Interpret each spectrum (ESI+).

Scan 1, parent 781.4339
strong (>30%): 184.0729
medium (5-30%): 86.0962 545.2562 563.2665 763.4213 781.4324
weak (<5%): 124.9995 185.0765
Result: Unassigned. Elutes at 454 s.

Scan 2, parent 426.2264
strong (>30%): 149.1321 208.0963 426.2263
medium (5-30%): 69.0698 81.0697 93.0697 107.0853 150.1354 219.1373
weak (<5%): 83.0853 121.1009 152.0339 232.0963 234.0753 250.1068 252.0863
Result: Composition C25H32NO5+; not identified further. Elutes at 447 s.
Annotated peaks: m/z 69.0698 C5H9+; m/z 81.0697 C6H9+; m/z 83.0853 C6H11+; m/z 93.0697 C7H9+; m/z 107.0853 C8H11+; m/z 121.1009 C9H13+; m/z 149.1321 C11H17+; m/z 152.0339 C7H6NO3+; m/z 208.0963 C11H14NO3+; m/z 219.1373 C14H19O2+; m/z 232.0963 C13H14NO3+; m/z 234.0753 C12H12NO4+; m/z 250.1068 C13H16NO4+; m/z 252.0863 C12H14NO5+; m/z 426.2263 C25H32NO5+ precursor

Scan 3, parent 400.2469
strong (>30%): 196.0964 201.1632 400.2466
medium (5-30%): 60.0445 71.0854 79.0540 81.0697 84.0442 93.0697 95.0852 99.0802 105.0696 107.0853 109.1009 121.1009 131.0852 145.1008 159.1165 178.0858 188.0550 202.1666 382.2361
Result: C24H33NO4, [M+H]+: Altersetin or an isomer (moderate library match). CC=CC=CC1C=CC2CC(C)CCC2C1(C)C(O)=C1C(=O)C(C(C)O)N=C1O Alternative with the same formula: CC=CC=CC1C=CC2CC(C)CCC2C1(C)C(=O)c1c(O)[nH]c(C(C)O)c1O. Elutes at 462 s.
Annotated peaks: m/z 79.0540 C6H7+; m/z 81.0697 C6H9+; m/z 84.0442 C4H6NO+; m/z 93.0697 C7H9+; m/z 95.0852 C7H11+; m/z 105.0696 C8H9+; m/z 107.0853 C8H11+; m/z 109.1009 C8H13+; m/z 121.1009 C9H13+; m/z 131.0852 C10H11+; m/z 145.1008 C11H13+; m/z 159.1165 C12H15+; m/z 178.0858 C10H12NO2+; m/z 196.0964 C10H14NO3+; m/z 201.1632 C15H21+; m/z 382.2361 C24H32NO3+ (H2O lost); m/z 400.2466 C24H34NO4+ precursor

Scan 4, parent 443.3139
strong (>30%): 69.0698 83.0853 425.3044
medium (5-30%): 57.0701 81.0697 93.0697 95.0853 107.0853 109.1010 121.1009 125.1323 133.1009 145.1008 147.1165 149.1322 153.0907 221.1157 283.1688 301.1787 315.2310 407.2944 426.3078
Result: Composition C28H43O4+; not identified further. Elutes at 453 s.
Annotated peaks: m/z 57.0701 C4H9+; m/z 69.0698 C5H9+; m/z 81.0697 C6H9+; m/z 83.0853 C6H11+; m/z 93.0697 C7H9+; m/z 95.0853 C7H11+; m/z 107.0853 C8H11+; m/z 109.1010 C8H13+; m/z 121.1009 C9H13+; m/z 125.1323 C9H17+; m/z 133.1009 C10H13+; m/z 145.1008 C11H13+; m/z 147.1165 C11H15+; m/z 149.1322 C11H17+; m/z 153.0907 C9H13O2+; m/z 283.1688 C19H23O2+; m/z 301.1787 C19H25O3+; m/z 315.2310 C21H31O2+; m/z 407.2944 C28H39O2+ (2 H2O lost); m/z 425.3044 C28H41O3+ (H2O lost)

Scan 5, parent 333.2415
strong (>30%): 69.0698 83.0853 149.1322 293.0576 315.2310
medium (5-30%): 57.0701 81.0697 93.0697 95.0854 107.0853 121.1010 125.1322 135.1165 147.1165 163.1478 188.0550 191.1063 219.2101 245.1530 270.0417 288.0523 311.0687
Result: Composition C21H33O3+; not identified further. Elutes at 455 s.
Annotated peaks: m/z 57.0701 C4H9+; m/z 69.0698 C5H9+; m/z 81.0697 C6H9+; m/z 83.0853 C6H11+; m/z 93.0697 C7H9+; m/z 95.0854 C7H11+; m/z 107.0853 C8H11+; m/z 121.1010 C9H13+; m/z 125.1322 C9H17+; m/z 135.1165 C10H15+; m/z 147.1165 C11H15+; m/z 149.1322 C11H17+; m/z 163.1478 C12H19+; m/z 191.1063 C12H15O2+; m/z 219.2101 C16H27+; m/z 245.1530 C16H21O2+ (C5H12O lost); m/z 315.2310 C21H31O2+ (H2O lost)

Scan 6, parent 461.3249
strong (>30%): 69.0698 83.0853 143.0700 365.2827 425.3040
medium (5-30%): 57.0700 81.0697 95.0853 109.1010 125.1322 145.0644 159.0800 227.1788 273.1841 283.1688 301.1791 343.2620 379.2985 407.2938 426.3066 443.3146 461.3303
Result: Composition C28H45O5+; not identified further. Elutes at 448 s.
Annotated peaks: m/z 57.0700 C4H9+; m/z 69.0698 C5H9+; m/z 81.0697 C6H9+; m/z 83.0853 C6H11+; m/z 95.0853 C7H11+; m/z 109.1010 C8H13+; m/z 125.1322 C9H17+; m/z 143.0700 C7H11O3+; m/z 145.0644 C10H9O+; m/z 159.0800 C11H11O+; m/z 227.1788 C17H23+; m/z 273.1841 C18H25O2+; m/z 301.1791 C19H25O3+; m/z 343.2620 C23H35O2+; m/z 365.2827 C26H37O+ (C2H8O4 lost); m/z 379.2985 C27H39O+ (CH6O4 lost); m/z 407.2938 C28H39O2+ (3 H2O lost); m/z 425.3040 C28H41O3+ (2 H2O lost); m/z 443.3146 C28H43O4+ (H2O lost); m/z 461.3303 C28H45O5+ precursor

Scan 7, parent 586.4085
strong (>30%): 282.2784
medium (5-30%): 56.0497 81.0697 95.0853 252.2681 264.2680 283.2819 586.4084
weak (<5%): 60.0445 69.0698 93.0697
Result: Composition C35H56NO6+; not identified further. Elutes at 461 s.
Annotated peaks: m/z 56.0497 C3H6N+; m/z 60.0445 C2H6NO+; m/z 69.0698 C5H9+; m/z 81.0697 C6H9+; m/z 93.0697 C7H9+; m/z 95.0853 C7H11+; m/z 252.2681 C17H34N+; m/z 264.2680 C18H34N+; m/z 282.2784 C18H36NO+; m/z 586.4084 C35H56NO6+ precursor

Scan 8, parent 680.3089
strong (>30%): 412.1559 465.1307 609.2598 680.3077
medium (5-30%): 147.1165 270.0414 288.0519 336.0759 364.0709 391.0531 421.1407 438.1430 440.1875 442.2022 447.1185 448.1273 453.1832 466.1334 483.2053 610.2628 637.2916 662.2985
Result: No confident match or formula. Elutes at 464 s.

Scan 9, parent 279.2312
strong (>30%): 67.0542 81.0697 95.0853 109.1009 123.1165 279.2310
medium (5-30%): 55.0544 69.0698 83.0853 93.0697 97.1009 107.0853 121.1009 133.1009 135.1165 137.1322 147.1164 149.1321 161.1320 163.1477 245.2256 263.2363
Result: Composition C18H31O2+; not identified further. Likely class: Fatty Acyls. Elutes at 461 s.
Annotated peaks: m/z 55.0544 C4H7+; m/z 67.0542 C5H7+; m/z 69.0698 C5H9+; m/z 81.0697 C6H9+; m/z 83.0853 C6H11+; m/z 93.0697 C7H9+; m/z 95.0853 C7H11+; m/z 97.1009 C7H13+; m/z 107.0853 C8H11+; m/z 109.1009 C8H13+; m/z 121.1009 C9H13+; m/z 123.1165 C9H15+; m/z 133.1009 C10H13+; m/z 135.1165 C10H15+; m/z 137.1322 C10H17+; m/z 147.1164 C11H15+; m/z 149.1321 C11H17+; m/z 161.1320 C12H17+; m/z 163.1477 C12H19+; m/z 279.2310 C18H31O2+ precursor

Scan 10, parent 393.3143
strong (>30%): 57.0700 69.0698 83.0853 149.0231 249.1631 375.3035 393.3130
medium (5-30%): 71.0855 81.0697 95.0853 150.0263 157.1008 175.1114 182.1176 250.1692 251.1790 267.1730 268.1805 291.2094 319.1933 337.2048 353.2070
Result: Composition C28H41O+; not identified further. Elutes at 453 s.
Annotated peaks: m/z 57.0700 C4H9+; m/z 69.0698 C5H9+; m/z 71.0855 C5H11+; m/z 81.0697 C6H9+; m/z 83.0853 C6H11+; m/z 95.0853 C7H11+; m/z 157.1008 C12H13+; m/z 175.1114 C12H15O+; m/z 249.1631 C19H21+; m/z 251.1790 C19H23+; m/z 267.1730 C19H23O+; m/z 268.1805 C19H24O+•; m/z 291.2094 C22H27+; m/z 375.3035 C28H39+ (H2O lost); m/z 393.3130 C28H41O+ precursor

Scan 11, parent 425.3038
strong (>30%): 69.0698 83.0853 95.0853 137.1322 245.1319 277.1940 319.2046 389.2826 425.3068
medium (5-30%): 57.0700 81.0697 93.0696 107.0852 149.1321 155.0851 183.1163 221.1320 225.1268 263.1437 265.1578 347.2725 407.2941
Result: Composition C28H41O3+; not identified further. Elutes at 459 s.
Annotated peaks: m/z 57.0700 C4H9+; m/z 69.0698 C5H9+; m/z 81.0697 C6H9+; m/z 83.0853 C6H11+; m/z 93.0696 C7H9+; m/z 95.0853 C7H11+; m/z 107.0852 C8H11+; m/z 137.1322 C10H17+; m/z 149.1321 C11H17+; m/z 155.0851 C12H11+; m/z 183.1163 C14H15+; m/z 221.1320 C17H17+; m/z 225.1268 C16H17O+; m/z 265.1578 C19H21O+; m/z 277.1940 C21H25+; m/z 347.2725 C26H35+ (C2H6O3 lost); m/z 389.2826 C28H37O+ (2 H2O lost); m/z 407.2941 C28H39O2+ (H2O lost); m/z 425.3068 C28H41O3+ precursor

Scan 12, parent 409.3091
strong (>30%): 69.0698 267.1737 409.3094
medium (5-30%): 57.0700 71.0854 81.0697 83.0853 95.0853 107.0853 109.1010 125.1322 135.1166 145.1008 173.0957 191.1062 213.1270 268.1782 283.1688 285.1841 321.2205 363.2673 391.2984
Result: Tentative composition C28H41O2+. Elutes at 465 s.
Annotated peaks: m/z 57.0700 C4H9+; m/z 69.0698 C5H9+; m/z 71.0854 C5H11+; m/z 81.0697 C6H9+; m/z 83.0853 C6H11+; m/z 95.0853 C7H11+; m/z 107.0853 C8H11+; m/z 109.1010 C8H13+; m/z 125.1322 C9H17+; m/z 135.1166 C10H15+; m/z 145.1008 C11H13+; m/z 173.0957 C12H13O+; m/z 191.1062 C12H15O2+; m/z 213.1270 C15H17O+; m/z 267.1737 C19H23O+; m/z 283.1688 C19H23O2+; m/z 285.1841 C19H25O2+; m/z 321.2205 C23H29O+ (C5H12O lost); m/z 363.2673 C26H35O+ (C2H6O lost); m/z 391.2984 C28H39O+ (H2O lost); m/z 409.3094 C28H41O2+ precursor

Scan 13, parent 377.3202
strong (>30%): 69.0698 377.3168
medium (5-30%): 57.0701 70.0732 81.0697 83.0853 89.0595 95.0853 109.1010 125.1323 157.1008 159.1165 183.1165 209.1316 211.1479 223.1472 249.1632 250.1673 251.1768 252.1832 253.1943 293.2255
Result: Unknown. Elutes at 452 s.

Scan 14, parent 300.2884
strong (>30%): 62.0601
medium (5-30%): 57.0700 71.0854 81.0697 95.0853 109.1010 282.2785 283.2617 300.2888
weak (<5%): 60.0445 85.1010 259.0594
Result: Neutral formula C18H37NO2 ([M+H]+); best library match Palmitoylethanolamide, SMILES C(CCCCCCCCCCCCC)CC(=O)NCCO. The spectrum does not place double bonds or branches. Elutes at 444 s.
Annotated peaks: m/z 57.0700 C4H9+; m/z 62.0601 C2H8NO+; m/z 71.0854 C5H11+; m/z 81.0697 C6H9+; m/z 85.1010 C6H13+; m/z 95.0853 C7H11+; m/z 109.1010 C8H13+; m/z 282.2785 C18H36NO+ (H2O lost); m/z 283.2617 C18H35O2+ (NH3 lost); m/z 300.2888 C18H38NO2+ precursor

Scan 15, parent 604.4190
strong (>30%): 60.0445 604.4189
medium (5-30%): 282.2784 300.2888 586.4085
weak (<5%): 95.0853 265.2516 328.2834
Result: Tentative composition C35H58NO7+. Elutes at 445 s.
Annotated peaks: m/z 60.0445 C2H6NO+; m/z 95.0853 C7H11+; m/z 265.2516 C18H33O+; m/z 282.2784 C18H36NO+; m/z 300.2888 C18H38NO2+; m/z 328.2834 C19H38NO3+; m/z 586.4085 C35H56NO6+ (H2O lost); m/z 604.4189 C35H58NO7+ precursor

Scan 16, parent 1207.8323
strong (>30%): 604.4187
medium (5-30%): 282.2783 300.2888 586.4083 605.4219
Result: No annotation. Elutes at 445 s.

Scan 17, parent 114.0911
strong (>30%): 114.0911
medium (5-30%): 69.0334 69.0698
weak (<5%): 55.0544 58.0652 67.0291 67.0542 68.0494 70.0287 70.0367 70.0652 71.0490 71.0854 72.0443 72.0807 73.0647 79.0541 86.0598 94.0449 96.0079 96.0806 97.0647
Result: Composition C6H12NO+; not identified further. Elutes at 449 s.
Annotated peaks: m/z 55.0544 C4H7+ (C2H5NO lost); m/z 58.0652 C3H8N+ (C3H4O lost); m/z 67.0542 C5H7+ (CH5NO lost); m/z 68.0494 C4H6N+ (C2H6O lost); m/z 69.0334 C4H5O+ (C2H7N lost); m/z 69.0698 C5H9+ (CH3NO lost); m/z 70.0287 C3H4NO+ (C3H8 lost); m/z 70.0652 C4H8N+ (C2H4O lost); m/z 71.0490 C4H7O+ (C2H5N lost); m/z 71.0854 C5H11+ (HNCO lost); m/z 72.0443 C3H6NO+ (C3H6 lost); m/z 72.0807 C4H10N+ (C2H2O lost); m/z 73.0647 C4H9O+ (C2H3N lost); m/z 79.0541 C6H7+ (H2O + NH3 lost); m/z 86.0598 C4H8NO+ (C2H4 lost); m/z 96.0806 C6H10N+ (H2O lost); m/z 97.0647 C6H9O+ (NH3 lost); m/z 114.0911 C6H12NO+ precursor

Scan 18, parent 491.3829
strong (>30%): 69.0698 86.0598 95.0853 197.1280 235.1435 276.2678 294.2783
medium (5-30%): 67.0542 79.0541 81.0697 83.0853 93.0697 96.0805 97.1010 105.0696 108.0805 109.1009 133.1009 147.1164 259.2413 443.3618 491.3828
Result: Composition C29H51N2O4+; not identified further. Elutes at 458 s.
Annotated peaks: m/z 67.0542 C5H7+; m/z 69.0698 C5H9+; m/z 79.0541 C6H7+; m/z 81.0697 C6H9+; m/z 83.0853 C6H11+; m/z 86.0598 C4H8NO+; m/z 93.0697 C7H9+; m/z 95.0853 C7H11+; m/z 96.0805 C6H10N+; m/z 97.1010 C7H13+; m/z 105.0696 C8H9+; m/z 108.0805 C7H10N+; m/z 109.1009 C8H13+; m/z 133.1009 C10H13+; m/z 147.1164 C11H15+; m/z 197.1280 C10H17N2O2+; m/z 235.1435 C13H19N2O2+; m/z 259.2413 C19H31+; m/z 276.2678 C19H34N+; m/z 294.2783 C19H36NO+; m/z 443.3618 C28H47N2O2+ (CH4O2 lost); m/z 491.3828 C29H51N2O4+ precursor

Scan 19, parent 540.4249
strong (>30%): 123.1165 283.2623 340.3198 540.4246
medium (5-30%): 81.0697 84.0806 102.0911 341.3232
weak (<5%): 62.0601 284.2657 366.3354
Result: Composition C31H58NO6+; not identified further. Likely class: Fatty Acyls. Elutes at 447 s.
Annotated peaks: m/z 62.0601 C2H8NO+; m/z 81.0697 C6H9+; m/z 84.0806 C5H10N+; m/z 102.0911 C5H12NO+; m/z 123.1165 C9H15+; m/z 283.2623 C18H35O2+; m/z 340.3198 C21H42NO2+; m/z 366.3354 C23H44NO2+; m/z 540.4246 C31H58NO6+ precursor

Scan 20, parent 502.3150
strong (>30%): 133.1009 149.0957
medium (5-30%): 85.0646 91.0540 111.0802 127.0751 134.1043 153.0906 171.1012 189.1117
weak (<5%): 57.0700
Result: [M+NH4]+ of C29H40O6; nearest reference CCCc1ccc(C2OC(C(O)CO)C3OC(c4ccc(CCC)cc4)OC(CCC)C3O2)cc1, or a close isomer. Elutes at 458 s.
Annotated peaks: m/z 85.0646 C5H9O+; m/z 91.0540 C7H7+; m/z 133.1009 C10H13+; m/z 149.0957 C10H13O+; m/z 153.0906 C9H13O2+; m/z 171.1012 C9H15O3+; m/z 189.1117 C9H17O4+

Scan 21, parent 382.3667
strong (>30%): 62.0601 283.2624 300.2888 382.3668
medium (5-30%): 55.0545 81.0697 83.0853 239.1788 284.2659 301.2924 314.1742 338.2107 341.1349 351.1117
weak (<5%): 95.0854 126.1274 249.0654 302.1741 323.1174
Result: NAE 22:1, C24H47NO2, [M+H]+; N-acylethanolamine by its class-specific fragments. Elutes at 460 s.
Annotated peaks: m/z 55.0545 C4H7+; m/z 62.0601 C2H8NO+; m/z 81.0697 C6H9+; m/z 83.0853 C6H11+; m/z 95.0854 C7H11+; m/z 126.1274 C8H16N+; m/z 283.2624 C18H35O2+ (C6H13N lost); m/z 300.2888 C18H38NO2+ (C6H10 lost); m/z 382.3668 C24H48NO2+ precursor

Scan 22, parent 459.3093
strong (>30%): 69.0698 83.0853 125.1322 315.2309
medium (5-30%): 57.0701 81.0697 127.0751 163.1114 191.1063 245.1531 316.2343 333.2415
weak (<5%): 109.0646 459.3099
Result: Composition C28H43O5+; not identified further. Elutes at 456 s.
Annotated peaks: m/z 57.0701 C4H9+; m/z 69.0698 C5H9+; m/z 81.0697 C6H9+; m/z 83.0853 C6H11+; m/z 109.0646 C7H9O+; m/z 125.1322 C9H17+; m/z 127.0751 C7H11O2+; m/z 163.1114 C11H15O+; m/z 191.1063 C12H15O2+; m/z 245.1531 C16H21O2+; m/z 315.2309 C21H31O2+; m/z 333.2415 C21H33O3+; m/z 459.3099 C28H43O5+ precursor

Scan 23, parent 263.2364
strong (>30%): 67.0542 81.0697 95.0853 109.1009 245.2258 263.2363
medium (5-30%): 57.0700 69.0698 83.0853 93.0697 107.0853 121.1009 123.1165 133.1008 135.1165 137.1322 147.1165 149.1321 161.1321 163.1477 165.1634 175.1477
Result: Composition C18H31O+; not identified further. Likely class: Fatty Acyls. May be an in-source fragment. Elutes at 450 s.
Annotated peaks: m/z 57.0700 C4H9+; m/z 67.0542 C5H7+; m/z 69.0698 C5H9+; m/z 81.0697 C6H9+; m/z 83.0853 C6H11+; m/z 93.0697 C7H9+; m/z 95.0853 C7H11+; m/z 107.0853 C8H11+; m/z 109.1009 C8H13+; m/z 121.1009 C9H13+; m/z 123.1165 C9H15+; m/z 133.1008 C10H13+; m/z 135.1165 C10H15+; m/z 137.1322 C10H17+; m/z 147.1165 C11H15+; m/z 149.1321 C11H17+; m/z 161.1321 C12H17+; m/z 163.1477 C12H19+; m/z 165.1634 C12H21+ (C6H10O lost); m/z 175.1477 C13H19+ (C5H12O lost); m/z 245.2258 C18H29+ (H2O lost); m/z 263.2363 C18H31O+ precursor

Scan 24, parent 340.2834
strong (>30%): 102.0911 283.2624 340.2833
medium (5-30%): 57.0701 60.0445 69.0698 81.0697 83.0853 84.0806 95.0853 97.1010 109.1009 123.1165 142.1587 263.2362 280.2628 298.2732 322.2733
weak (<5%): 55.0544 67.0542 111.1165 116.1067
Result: Composition C20H38NO3+; not identified further. Elutes at 445 s.
Annotated peaks: m/z 55.0544 C4H7+; m/z 57.0701 C4H9+; m/z 60.0445 C2H6NO+; m/z 67.0542 C5H7+; m/z 69.0698 C5H9+; m/z 81.0697 C6H9+; m/z 83.0853 C6H11+; m/z 84.0806 C5H10N+; m/z 95.0853 C7H11+; m/z 97.1010 C7H13+; m/z 102.0911 C5H12NO+; m/z 109.1009 C8H13+; m/z 111.1165 C8H15+; m/z 116.1067 C6H14NO+; m/z 123.1165 C9H15+; m/z 142.1587 C9H20N+; m/z 263.2362 C18H31O+ (C2H7NO2 lost); m/z 280.2628 C18H34NO+ (C2H4O2 lost); m/z 283.2624 C18H35O2+ (C2H3NO lost); m/z 298.2732 C18H36NO2+ (C2H2O lost); m/z 322.2733 C20H36NO2+ (H2O lost); m/z 340.2833 C20H38NO3+ precursor

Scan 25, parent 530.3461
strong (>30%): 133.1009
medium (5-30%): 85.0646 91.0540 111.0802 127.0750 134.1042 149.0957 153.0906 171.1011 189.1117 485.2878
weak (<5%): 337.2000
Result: Composition C31H48NO6+; not identified further. Elutes at 458 s.
Annotated peaks: m/z 85.0646 C5H9O+; m/z 91.0540 C7H7+; m/z 111.0802 C7H11O+; m/z 127.0750 C7H11O2+; m/z 133.1009 C10H13+; m/z 149.0957 C10H13O+; m/z 153.0906 C9H13O2+; m/z 171.1011 C9H15O3+; m/z 189.1117 C9H17O4+; m/z 337.2000 C19H29O5+; m/z 485.2878 C29H41O6+ (C2H7N lost)

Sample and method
Organism or sample type: Alternaria
Instrument: Q Exactive
Preparation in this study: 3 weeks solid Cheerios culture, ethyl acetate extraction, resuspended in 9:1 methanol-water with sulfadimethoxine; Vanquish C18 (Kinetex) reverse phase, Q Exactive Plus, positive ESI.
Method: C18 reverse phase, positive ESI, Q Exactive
Extract: ethyl acetate
Time: 3 weeks
Material: fungal culture extract
Dataset: Chemical and Genetic Fungal Diversity
